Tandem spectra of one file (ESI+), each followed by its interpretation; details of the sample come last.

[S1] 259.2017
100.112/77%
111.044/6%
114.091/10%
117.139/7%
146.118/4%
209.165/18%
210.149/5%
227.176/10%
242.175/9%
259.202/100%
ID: C13H27N2O3+; most likely C13H26N2O3 as [M+H]+. No structure assigned. Class: Fatty Acyls. Eluted at 42 s.
Possible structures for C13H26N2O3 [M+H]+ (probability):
  methyl 6-(6-aminohexylamino)-6-oxohexanoate, COC(=O)CCCCC(=O)NCCCCCCN 45%
  7-(6-aminohexylamino)-7-oxoheptanoic acid, NCCCCCCNC(=O)CCCCCC(=O)O 18%
  something else 37%

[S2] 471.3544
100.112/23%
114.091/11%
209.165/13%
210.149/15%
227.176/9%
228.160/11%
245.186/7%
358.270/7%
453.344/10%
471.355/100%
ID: C24H47N4O5+; most likely C24H46N4O5 as [M+H]+. No structure assigned. Class: Fatty Acyls. Eluted at 43 s.

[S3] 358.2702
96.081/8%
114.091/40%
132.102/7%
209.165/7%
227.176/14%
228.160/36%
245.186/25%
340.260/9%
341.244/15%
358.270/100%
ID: Composition C18H36N3O4+; not identified further. Eluted at 43 s.

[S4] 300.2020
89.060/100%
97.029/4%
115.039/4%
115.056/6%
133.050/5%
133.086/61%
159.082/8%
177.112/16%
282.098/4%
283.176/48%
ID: [M+NH4]+ of C12H26O7: Hexaethylene glycol, OCCOCCOCCOCCOCCOCCO. Eluted at 43 s.
Possible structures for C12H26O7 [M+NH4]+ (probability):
  Hexaethylene glycol, OCCOCCOCCOCCOCCOCCO 93%
  something else 7%

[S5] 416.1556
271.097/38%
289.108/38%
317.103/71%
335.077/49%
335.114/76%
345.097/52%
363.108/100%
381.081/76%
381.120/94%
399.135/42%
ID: C18H26NO10+; most likely C18H22O10 as [M+NH4]+. No structure assigned. Eluted at 45 s.

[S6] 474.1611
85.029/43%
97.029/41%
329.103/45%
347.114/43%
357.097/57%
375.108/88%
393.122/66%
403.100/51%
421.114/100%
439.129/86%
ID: Composition C20H28NO12+; not identified further. Eluted at 46 s.

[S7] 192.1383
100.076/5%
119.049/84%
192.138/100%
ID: Composition C12H18NO+; not identified further. Eluted at 47 s.

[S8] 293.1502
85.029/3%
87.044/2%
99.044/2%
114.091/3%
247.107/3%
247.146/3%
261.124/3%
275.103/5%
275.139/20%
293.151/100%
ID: Composition C15H21N2O4+; not identified further. Eluted at 47 s.

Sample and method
Source given for the study: environmental samples
MS platform: Q Exactive
Study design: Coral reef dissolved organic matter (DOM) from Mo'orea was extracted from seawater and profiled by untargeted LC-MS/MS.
Setting: coral reef, Mo'orea
Material: seawater DOM (PPL extract)
Method: Q Exactive LC-MS/MS, PPL extract
Data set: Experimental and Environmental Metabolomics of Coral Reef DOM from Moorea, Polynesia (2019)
